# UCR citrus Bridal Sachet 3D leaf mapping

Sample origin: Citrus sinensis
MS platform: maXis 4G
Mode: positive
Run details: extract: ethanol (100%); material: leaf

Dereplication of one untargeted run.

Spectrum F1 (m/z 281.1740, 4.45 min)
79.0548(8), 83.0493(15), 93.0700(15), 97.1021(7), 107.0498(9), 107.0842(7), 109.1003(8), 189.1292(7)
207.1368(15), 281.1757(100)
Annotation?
Composition C16H25O4+; not identified further. Estimated probability 0.96.
Peak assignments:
  m/z 79.0548 C6H7+
  m/z 83.0493 C5H7O+
  m/z 93.0700 C7H9+
  m/z 97.1021 C7H13+
  m/z 107.0498 C7H7O+
  m/z 107.0842 C8H11+
  m/z 109.1003 C8H13+
  m/z 207.1368 C13H19O2+ (loss of C3H6O2)
  m/z 281.1757 C16H25O4+ precursor

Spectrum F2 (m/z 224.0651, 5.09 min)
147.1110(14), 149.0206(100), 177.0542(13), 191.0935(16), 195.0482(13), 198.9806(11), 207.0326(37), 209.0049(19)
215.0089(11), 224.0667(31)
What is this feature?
No confident match or formula.

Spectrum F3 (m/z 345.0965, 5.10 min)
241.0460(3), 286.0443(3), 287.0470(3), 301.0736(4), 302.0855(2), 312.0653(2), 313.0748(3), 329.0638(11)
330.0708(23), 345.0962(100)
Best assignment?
Ion C18H17O7+, likely [M+H]+ of C18H16O7; structure open. Estimated probability 0.91.
Peak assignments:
  m/z 329.0638 C17H13O7+ (loss of CH4)
  m/z 345.0962 C18H17O7+ precursor

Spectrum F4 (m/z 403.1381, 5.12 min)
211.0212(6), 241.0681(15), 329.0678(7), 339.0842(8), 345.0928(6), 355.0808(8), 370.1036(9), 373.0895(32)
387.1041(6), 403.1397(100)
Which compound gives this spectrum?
Ion C21H23O8+, likely [M+H]+ of C21H22O8; structure open. Estimated probability 1.00.
Possible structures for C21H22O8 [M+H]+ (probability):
  0.27 Nobiletin, COc1ccc(-c2cc(=O)c3c(OC)c(OC)c(OC)c(OC)c3o2)cc1OC
  0.05 COc1ccc(OC)c(-c2cc(=O)c3c(OC)c(OC)c(OC)c(OC)c3o2)c1
  0.05 2-(2,6-dimethoxyphenyl)-5,6,7,8-tetramethoxychromen-4-one, COc1cccc(OC)c1-c1cc(=O)c2c(OC)c(OC)c(OC)c(OC)c2o1
  0.63 none of these
Peak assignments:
  m/z 211.0212 C9H7O6+
  m/z 241.0681 C11H13O6+
  m/z 339.0842 C19H15O6+ (loss of C2H8O2)
  m/z 345.0928 C18H17O7+ (loss of C3H6O)
  m/z 355.0808 C19H15O7+ (loss of C2H8O)
  m/z 373.0895 C19H17O8+ (loss of C2H6)
  m/z 387.1041 C20H19O8+ (loss of CH4)
  m/z 403.1397 C21H23O8+ precursor

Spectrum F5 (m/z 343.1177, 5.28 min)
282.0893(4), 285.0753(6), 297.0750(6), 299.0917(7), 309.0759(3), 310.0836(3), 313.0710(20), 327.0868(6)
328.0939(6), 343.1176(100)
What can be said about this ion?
C19H18O6, seen as [M+H]+. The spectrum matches Scutellarein tetramethyl ether, COc1ccc(-c2cc(=O)c3c(OC)c(OC)c(OC)cc3o2)cc1 (MSI level 2).
Peak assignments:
  m/z 285.0753 C16H13O5+ (loss of C3H6O)
  m/z 297.0750 C17H13O5+ (loss of C2H6O)
  m/z 299.0917 C17H15O5+ (loss of C2H4O)
  m/z 309.0759 C18H13O5+ (loss of CH6O)
  m/z 313.0710 C17H13O6+ (loss of C2H6)
  m/z 327.0868 C18H15O6+ (loss of CH4)
  m/z 343.1176 C19H19O6+ precursor

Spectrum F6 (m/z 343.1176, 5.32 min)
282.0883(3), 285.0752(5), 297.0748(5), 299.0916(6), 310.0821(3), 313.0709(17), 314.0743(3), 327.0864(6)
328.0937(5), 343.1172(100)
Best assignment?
[M+H]+, C19H18O6, COc1ccc(-c2cc(=O)c3c(OC)c(OC)c(OC)cc3o2)cc1, Scutellarein tetramethyl ether [level 2]. (Phenylpropanoids and polyketides > Flavonoids).
Peak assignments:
  m/z 285.0752 C16H13O5+ (loss of C3H6O)
  m/z 297.0748 C17H13O5+ (loss of C2H6O)
  m/z 299.0916 C17H15O5+ (loss of C2H4O)
  m/z 313.0709 C17H13O6+ (loss of C2H6)
  m/z 327.0864 C18H15O6+ (loss of CH4)
  m/z 343.1172 C19H19O6+ precursor

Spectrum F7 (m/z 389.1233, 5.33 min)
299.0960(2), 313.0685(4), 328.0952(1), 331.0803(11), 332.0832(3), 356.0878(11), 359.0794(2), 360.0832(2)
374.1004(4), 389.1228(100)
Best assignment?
Formula C20H20O8, ion [M+H]+. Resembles Artemetin (COc1ccc(-c2oc3cc(OC)c(OC)c(O)c3c(=O)c2OC)cc1OC) but not peak for peak; possibly an isomer.
Peak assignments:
  m/z 313.0685 C17H13O6+ (loss of C3H8O2)
  m/z 331.0803 C17H15O7+ (loss of C3H6O)
  m/z 389.1228 C20H21O8+ precursor

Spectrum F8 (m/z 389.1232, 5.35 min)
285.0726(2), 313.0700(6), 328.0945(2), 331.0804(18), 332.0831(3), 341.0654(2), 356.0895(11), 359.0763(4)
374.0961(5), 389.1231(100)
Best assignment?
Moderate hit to Artemetin, COc1ccc(-c2oc3cc(OC)c(OC)c(O)c3c(=O)c2OC)cc1OC; C20H20O8 as [M+H]+. The formula is firmer than the structure. Compound class: Phenylpropanoids and polyketides / Flavonoids.
Peak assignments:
  m/z 285.0726 C16H13O5+
  m/z 313.0700 C17H13O6+ (loss of C3H8O2)
  m/z 331.0804 C17H15O7+ (loss of C3H6O)
  m/z 341.0654 C18H13O7+ (loss of C2H8O)
  m/z 359.0763 C18H15O8+ (loss of C2H6)
  m/z 389.1231 C20H21O8+ precursor

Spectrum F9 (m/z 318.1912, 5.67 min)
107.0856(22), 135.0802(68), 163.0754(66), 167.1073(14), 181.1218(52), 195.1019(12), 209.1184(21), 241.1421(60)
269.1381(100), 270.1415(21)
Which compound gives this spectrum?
Ion C15H28NO6+, likely [M+NH4]+ of C15H24O6; structure open. Estimated probability 0.96.
Peak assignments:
  m/z 107.0856 C8H11+
  m/z 135.0802 C9H11O+
  m/z 163.0754 C10H11O2+
  m/z 167.1073 C10H15O2+
  m/z 181.1218 C11H17O2+
  m/z 209.1184 C12H17O3+
  m/z 241.1421 C13H21O4+ (loss of C2H7NO2)
  m/z 269.1381 C14H21O5+ (loss of CH7NO)

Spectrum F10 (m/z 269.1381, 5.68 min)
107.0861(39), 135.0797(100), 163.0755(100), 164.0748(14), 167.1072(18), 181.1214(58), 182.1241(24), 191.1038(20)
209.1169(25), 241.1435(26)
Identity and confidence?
Composition C14H21O5+; not identified further. Estimated probability 1.00.
Peak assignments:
  m/z 107.0861 C8H11+
  m/z 135.0797 C9H11O+
  m/z 163.0755 C10H11O2+
  m/z 167.1072 C10H15O2+
  m/z 181.1214 C11H17O2+ (loss of C3H4O3)
  m/z 209.1169 C12H17O3+ (loss of C2H4O2)
  m/z 241.1435 C13H21O4+ (loss of CO)

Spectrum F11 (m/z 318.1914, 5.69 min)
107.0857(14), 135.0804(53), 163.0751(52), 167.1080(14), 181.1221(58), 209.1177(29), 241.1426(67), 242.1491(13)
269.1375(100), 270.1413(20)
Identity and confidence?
Ion C15H28NO6+, likely [M+NH4]+ of C15H24O6; structure open. Estimated probability 0.96.
Peak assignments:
  m/z 107.0857 C8H11+
  m/z 135.0804 C9H11O+
  m/z 163.0751 C10H11O2+
  m/z 181.1221 C11H17O2+
  m/z 209.1177 C12H17O3+
  m/z 241.1426 C13H21O4+ (loss of C2H7NO2)
  m/z 269.1375 C14H21O5+ (loss of CH7NO)

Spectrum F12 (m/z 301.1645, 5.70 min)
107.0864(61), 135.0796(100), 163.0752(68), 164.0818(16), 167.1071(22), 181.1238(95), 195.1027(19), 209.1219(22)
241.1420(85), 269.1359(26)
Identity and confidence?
Ion C15H25O6+, likely [M+H]+ of C15H24O6; structure open. Estimated probability 0.95.
Peak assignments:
  m/z 107.0864 C8H11+
  m/z 135.0796 C9H11O+
  m/z 163.0752 C10H11O2+
  m/z 167.1071 C10H15O2+
  m/z 195.1027 C11H15O3+
  m/z 241.1420 C13H21O4+ (loss of C2H4O2)
  m/z 269.1359 C14H21O5+ (loss of CH4O)

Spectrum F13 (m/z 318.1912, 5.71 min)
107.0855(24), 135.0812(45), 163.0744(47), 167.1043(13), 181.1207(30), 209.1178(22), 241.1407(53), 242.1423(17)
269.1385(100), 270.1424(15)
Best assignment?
Ion C15H28NO6+, likely [M+NH4]+ of C15H24O6; structure open. Estimated probability 0.94.
Peak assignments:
  m/z 107.0855 C8H11+
  m/z 135.0812 C9H11O+
  m/z 163.0744 C10H11O2+
  m/z 181.1207 C11H17O2+
  m/z 209.1178 C12H17O3+
  m/z 241.1407 C13H21O4+ (loss of C2H7NO2)
  m/z 269.1385 C14H21O5+ (loss of CH7NO)

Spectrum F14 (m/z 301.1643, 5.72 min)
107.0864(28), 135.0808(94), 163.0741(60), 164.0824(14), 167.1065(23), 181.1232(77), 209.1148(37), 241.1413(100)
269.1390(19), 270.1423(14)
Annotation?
Ion C15H25O6+, likely [M+H]+ of C15H24O6; structure open. Estimated probability 0.95.
Peak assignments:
  m/z 107.0864 C8H11+
  m/z 135.0808 C9H11O+
  m/z 163.0741 C10H11O2+
  m/z 167.1065 C10H15O2+
  m/z 181.1232 C11H17O2+
  m/z 209.1148 C12H17O3+ (loss of C3H8O3)
  m/z 241.1413 C13H21O4+ (loss of C2H4O2)
  m/z 269.1390 C14H21O5+ (loss of CH4O)

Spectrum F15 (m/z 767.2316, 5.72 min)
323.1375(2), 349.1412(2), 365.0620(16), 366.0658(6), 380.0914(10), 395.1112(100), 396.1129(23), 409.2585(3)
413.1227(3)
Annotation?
Composition C40H40NaO14+; not identified further. Likely class: Flavonoids. Estimated probability 1.00.

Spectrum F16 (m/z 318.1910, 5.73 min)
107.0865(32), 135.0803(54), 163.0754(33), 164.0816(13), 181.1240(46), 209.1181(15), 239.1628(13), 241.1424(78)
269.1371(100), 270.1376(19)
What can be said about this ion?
Ion C15H28NO6+, likely [M+NH4]+ of C15H24O6; structure open. Estimated probability 0.91.
Peak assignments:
  m/z 107.0865 C8H11+
  m/z 135.0803 C9H11O+
  m/z 163.0754 C10H11O2+
  m/z 209.1181 C12H17O3+
  m/z 239.1628 C14H23O3+ (loss of CH5NO3)
  m/z 241.1424 C13H21O4+ (loss of C2H7NO2)
  m/z 269.1371 C14H21O5+ (loss of CH7NO)

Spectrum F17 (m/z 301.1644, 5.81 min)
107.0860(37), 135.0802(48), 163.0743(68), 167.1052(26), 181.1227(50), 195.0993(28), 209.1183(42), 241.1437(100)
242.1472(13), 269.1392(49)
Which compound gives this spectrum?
Ion C15H25O6+, likely [M+H]+ of C15H24O6; structure open. Estimated probability 0.97.
Peak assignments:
  m/z 107.0860 C8H11+
  m/z 135.0802 C9H11O+
  m/z 163.0743 C10H11O2+
  m/z 167.1052 C10H15O2+
  m/z 181.1227 C11H17O2+
  m/z 195.0993 C11H15O3+
  m/z 209.1183 C12H17O3+ (loss of C3H8O3)
  m/z 241.1437 C13H21O4+ (loss of C2H4O2)
  m/z 269.1392 C14H21O5+ (loss of CH4O)

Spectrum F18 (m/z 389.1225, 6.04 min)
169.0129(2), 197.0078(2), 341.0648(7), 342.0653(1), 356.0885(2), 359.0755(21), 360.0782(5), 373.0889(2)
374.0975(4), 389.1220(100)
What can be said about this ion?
[M+H]+ of 5-Demethylnobiletin (C20H20O8); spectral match. COc1ccc(-c2cc(=O)c3c(O)c(OC)c(OC)c(OC)c3o2)cc1OC.
Peak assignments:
  m/z 169.0129 C7H5O5+
  m/z 197.0078 C8H5O6+
  m/z 341.0648 C18H13O7+ (loss of C2H8O)
  m/z 359.0755 C18H15O8+ (loss of C2H6)
  m/z 373.0889 C19H17O8+ (loss of CH4)
  m/z 389.1220 C20H21O8+ precursor

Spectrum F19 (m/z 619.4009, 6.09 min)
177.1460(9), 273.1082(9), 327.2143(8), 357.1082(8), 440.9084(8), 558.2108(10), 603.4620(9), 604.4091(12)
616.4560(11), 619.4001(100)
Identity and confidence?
Unknown.

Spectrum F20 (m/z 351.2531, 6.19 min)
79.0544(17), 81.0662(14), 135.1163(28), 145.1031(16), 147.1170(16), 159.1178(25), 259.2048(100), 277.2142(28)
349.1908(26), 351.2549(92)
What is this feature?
Composition C21H35O4+; not identified further. Estimated probability 0.92.
Peak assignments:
  m/z 79.0544 C6H7+
  m/z 135.1163 C10H15+
  m/z 147.1170 C11H15+
  m/z 259.2048 C18H27O+ (loss of C3H8O3)
  m/z 277.2142 C18H29O2+ (loss of C3H6O2)
  m/z 351.2549 C21H35O4+ precursor

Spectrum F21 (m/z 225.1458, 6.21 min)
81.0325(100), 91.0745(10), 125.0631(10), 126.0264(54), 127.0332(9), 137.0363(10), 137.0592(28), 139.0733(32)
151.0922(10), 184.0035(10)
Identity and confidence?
Ion C11H22NaO3+, likely [M+Na]+ of C11H22O3; structure open. This ion alone may not settle the call. Estimated probability 0.91.
Peak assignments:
  m/z 81.0325 C5H5O+
  m/z 91.0745 C4H11O2+

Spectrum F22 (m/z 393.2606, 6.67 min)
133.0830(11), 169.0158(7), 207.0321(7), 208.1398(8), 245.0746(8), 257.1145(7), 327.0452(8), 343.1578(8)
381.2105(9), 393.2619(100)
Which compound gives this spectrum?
Not annotated.

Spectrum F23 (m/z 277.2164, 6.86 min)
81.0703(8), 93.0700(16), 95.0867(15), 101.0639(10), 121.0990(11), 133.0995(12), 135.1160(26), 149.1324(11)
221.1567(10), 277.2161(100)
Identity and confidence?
Composition C18H29O2+; not identified further. Estimated probability 0.98.
Peak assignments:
  m/z 81.0703 C6H9+
  m/z 93.0700 C7H9+
  m/z 95.0867 C7H11+
  m/z 133.0995 C10H13+
  m/z 135.1160 C10H15+
  m/z 149.1324 C11H17+
  m/z 277.2161 C18H29O2+ precursor

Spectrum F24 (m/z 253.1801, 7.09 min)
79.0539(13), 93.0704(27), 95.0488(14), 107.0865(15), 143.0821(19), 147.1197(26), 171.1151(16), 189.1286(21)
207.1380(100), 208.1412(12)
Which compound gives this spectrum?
Composition C15H25O3+; not identified further. Estimated probability 1.00.
Possible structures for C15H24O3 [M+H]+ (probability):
  0.09 ethyl 8-(5-oxocyclopenten-1-yl)octanoate, CCOC(=O)CCCCCCCC1=CCCC1=O (in silico)
  0.04 ethyl 7-(6-oxocyclohexen-1-yl)heptanoate, CCOC(=O)CCCCCCC1=CCCCC1=O
  0.03 ethyl 7-(3-methyl-5-oxocyclopenten-1-yl)heptanoate, CCOC(=O)CCCCCCC1=CC(C)CC1=O
  0.84 none of these
Peak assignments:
  m/z 79.0539 C6H7+
  m/z 93.0704 C7H9+
  m/z 95.0488 C6H7O+
  m/z 107.0865 C8H11+
  m/z 171.1151 C13H15+ (loss of C2H10O3)
  m/z 207.1380 C13H19O2+ (loss of C2H6O)

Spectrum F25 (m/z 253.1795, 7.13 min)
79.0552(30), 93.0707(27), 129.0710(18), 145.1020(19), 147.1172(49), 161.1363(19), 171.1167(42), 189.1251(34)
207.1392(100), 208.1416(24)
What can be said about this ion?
Composition C15H25O3+; not identified further. Estimated probability 1.00.
Peak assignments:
  m/z 79.0552 C6H7+
  m/z 93.0707 C7H9+
  m/z 147.1172 C11H15+
  m/z 171.1167 C13H15+ (loss of C2H10O3)
  m/z 189.1251 C13H17O+ (loss of C2H8O2)
  m/z 207.1392 C13H19O2+ (loss of C2H6O)

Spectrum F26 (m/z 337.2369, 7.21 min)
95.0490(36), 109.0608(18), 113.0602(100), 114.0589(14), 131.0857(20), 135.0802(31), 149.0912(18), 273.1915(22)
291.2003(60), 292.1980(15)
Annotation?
Composition C20H33O4+; not identified further. Estimated probability 0.99.
Peak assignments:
  m/z 95.0490 C6H7O+
  m/z 113.0602 C6H9O2+
  m/z 131.0857 C10H11+
  m/z 135.0802 C9H11O+

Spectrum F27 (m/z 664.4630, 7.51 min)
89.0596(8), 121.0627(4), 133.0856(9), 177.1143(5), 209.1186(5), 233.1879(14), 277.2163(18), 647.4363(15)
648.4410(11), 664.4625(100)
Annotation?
Composition C34H66NO11+; not identified further. Estimated probability 0.99.
Peak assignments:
  m/z 89.0596 C4H9O2+
  m/z 133.0856 C6H13O3+
  m/z 233.1879 C16H25O+
  m/z 277.2163 C18H29O2+
  m/z 647.4363 C34H63O11+ (loss of NH3)
  m/z 664.4625 C34H66NO11+ precursor

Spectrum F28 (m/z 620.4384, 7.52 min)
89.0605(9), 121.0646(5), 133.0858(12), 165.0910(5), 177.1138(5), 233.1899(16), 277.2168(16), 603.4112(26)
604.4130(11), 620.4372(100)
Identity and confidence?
Composition C32H62NO10+; not identified further. Estimated probability 0.99.
Peak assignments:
  m/z 89.0605 C4H9O2+
  m/z 121.0646 C8H9O+
  m/z 133.0858 C6H13O3+
  m/z 165.0910 C10H13O2+
  m/z 233.1899 C16H25O+
  m/z 277.2168 C18H29O2+
  m/z 603.4112 C32H59O10+ (loss of NH3)
  m/z 620.4372 C32H62NO10+ precursor

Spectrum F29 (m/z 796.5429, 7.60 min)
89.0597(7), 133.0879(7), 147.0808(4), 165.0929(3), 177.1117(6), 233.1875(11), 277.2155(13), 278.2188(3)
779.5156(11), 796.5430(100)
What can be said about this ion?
Composition C40H78NO14+; not identified further. Estimated probability 0.96.
Peak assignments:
  m/z 89.0597 C4H9O2+
  m/z 147.0808 C10H11O+
  m/z 177.1117 C8H17O4+
  m/z 233.1875 C16H25O+
  m/z 277.2155 C18H29O2+
  m/z 779.5156 C40H75O14+ (loss of NH3)
  m/z 796.5430 C40H78NO14+ precursor

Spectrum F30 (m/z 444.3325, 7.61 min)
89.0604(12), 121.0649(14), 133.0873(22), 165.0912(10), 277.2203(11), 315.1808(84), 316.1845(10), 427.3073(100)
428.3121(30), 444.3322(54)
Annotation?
Composition C24H46NO6+; not identified further. Estimated probability 1.00.
Peak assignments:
  m/z 121.0649 C8H9O+
  m/z 165.0912 C10H13O2+
  m/z 315.1808 C16H27O6+
  m/z 427.3073 C24H43O6+ (loss of NH3)
  m/z 444.3322 C24H46NO6+ precursor

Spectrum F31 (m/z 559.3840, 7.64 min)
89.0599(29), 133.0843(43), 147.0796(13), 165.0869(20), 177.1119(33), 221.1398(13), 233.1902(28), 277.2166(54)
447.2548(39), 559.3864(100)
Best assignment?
Ion C30H55O9+, likely [M+H]+ of C30H54O9; structure open. Estimated probability 0.92.
Possible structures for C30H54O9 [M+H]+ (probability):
  0.46 Anapoe-X-114, CC(C)(C)CC(C)(C)c1ccc(OCCOCCOCCOCCOCCOCCOCCOCCO)cc1
  0.54 none of these
Peak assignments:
  m/z 89.0599 C4H9O2+
  m/z 133.0843 C6H13O3+
  m/z 147.0796 C10H11O+
  m/z 177.1119 C8H17O4+
  m/z 233.1902 C16H25O+
  m/z 277.2166 C18H29O2+
  m/z 447.2548 C22H39O9+
  m/z 559.3864 C30H55O9+ precursor

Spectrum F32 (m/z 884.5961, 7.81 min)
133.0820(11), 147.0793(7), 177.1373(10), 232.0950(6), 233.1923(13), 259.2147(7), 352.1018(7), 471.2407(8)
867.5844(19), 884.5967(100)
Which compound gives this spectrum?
Not annotated.

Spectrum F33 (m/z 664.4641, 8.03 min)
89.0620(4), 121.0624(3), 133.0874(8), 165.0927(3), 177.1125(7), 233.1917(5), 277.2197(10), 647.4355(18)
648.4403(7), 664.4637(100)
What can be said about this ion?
Composition C34H66NO11+; not identified further. Likely class: Benzene and substituted derivatives. Estimated probability 0.99.
Peak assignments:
  m/z 177.1125 C8H17O4+
  m/z 647.4355 C34H63O11+ (loss of NH3)
  m/z 664.4637 C34H66NO11+ precursor

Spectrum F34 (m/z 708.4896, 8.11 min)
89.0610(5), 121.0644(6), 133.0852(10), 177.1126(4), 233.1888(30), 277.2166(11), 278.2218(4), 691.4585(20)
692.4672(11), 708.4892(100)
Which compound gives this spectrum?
Ion C36H70NO12+, likely [M+NH4]+ of C36H66O12; structure open. Estimated probability 0.92.
Possible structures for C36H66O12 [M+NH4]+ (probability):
  0.51 Octoxynol-11, CC(C)(C)CC(C)(C)c1ccc(OCCOCCOCCOCCOCCOCCOCCOCCOCCOCCOCCO)cc1
  0.11 CCCCCCCCc1ccc(OCCOCCOCCOCCOCCOCCOCCOCCOCCOCCOCCO)cc1
  0.38 none of these
Peak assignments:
  m/z 121.0644 C8H9O+
  m/z 133.0852 C6H13O3+
  m/z 177.1126 C8H17O4+
  m/z 233.1888 C16H25O+
  m/z 277.2166 C18H29O2+
  m/z 691.4585 C36H67O12+ (loss of NH3)
  m/z 708.4892 C36H70NO12+ precursor

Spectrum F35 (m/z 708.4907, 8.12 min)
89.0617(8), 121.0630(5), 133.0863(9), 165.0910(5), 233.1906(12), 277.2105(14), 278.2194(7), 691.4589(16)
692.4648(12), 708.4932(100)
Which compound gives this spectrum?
Ion C36H70NO12+, likely [M+NH4]+ of C36H66O12; structure open. Estimated probability 0.93.
Possible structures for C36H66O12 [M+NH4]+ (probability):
  0.51 Octoxynol-11, CC(C)(C)CC(C)(C)c1ccc(OCCOCCOCCOCCOCCOCCOCCOCCOCCOCCOCCO)cc1
  0.11 CCCCCCCCc1ccc(OCCOCCOCCOCCOCCOCCOCCOCCOCCOCCOCCO)cc1
  0.38 none of these
Peak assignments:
  m/z 121.0630 C8H9O+
  m/z 133.0863 C6H13O3+
  m/z 165.0910 C10H13O2+
  m/z 233.1906 C16H25O+
  m/z 691.4589 C36H67O12+ (loss of NH3)
  m/z 708.4932 C36H70NO12+ precursor

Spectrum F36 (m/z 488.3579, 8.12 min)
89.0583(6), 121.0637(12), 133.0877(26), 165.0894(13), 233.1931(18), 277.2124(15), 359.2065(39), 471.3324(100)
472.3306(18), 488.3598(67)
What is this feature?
Composition C26H50NO7+; not identified further. Likely class: Benzene and substituted derivatives. Estimated probability 0.99.
Peak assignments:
  m/z 121.0637 C8H9O+
  m/z 165.0894 C10H13O2+
  m/z 359.2065 C18H31O7+
  m/z 471.3324 C26H47O7+ (loss of NH3)
  m/z 488.3598 C26H50NO7+ precursor

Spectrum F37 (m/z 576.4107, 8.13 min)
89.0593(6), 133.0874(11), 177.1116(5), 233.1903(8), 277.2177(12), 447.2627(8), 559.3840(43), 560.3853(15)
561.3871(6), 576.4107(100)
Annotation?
Composition C30H58NO9+; not identified further. Likely class: Benzene and substituted derivatives. Estimated probability 1.00.
Peak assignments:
  m/z 89.0593 C4H9O2+
  m/z 177.1116 C8H17O4+
  m/z 233.1903 C16H25O+
  m/z 277.2177 C18H29O2+
  m/z 559.3840 C30H55O9+ (loss of NH3)
  m/z 576.4107 C30H58NO9+ precursor

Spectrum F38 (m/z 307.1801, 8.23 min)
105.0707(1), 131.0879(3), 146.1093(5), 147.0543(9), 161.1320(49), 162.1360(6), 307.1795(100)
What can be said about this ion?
[M+H]+, C20H22N2O, CC(C)(C)c1ccc(CCOc2ncnc3ccccc23)cc1, Fenazaquin [level 2]. Class: Organoheterocyclic compounds / Diazanaphthalenes.
Peak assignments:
  m/z 105.0707 C8H9+
  m/z 147.0543 C8H7N2O+ from *Oc1ncnc2ccccc12
  m/z 161.1320 C12H17+ from *CCc1ccc(C(C)(C)C)cc1
  m/z 307.1795 C20H23N2O+ precursor
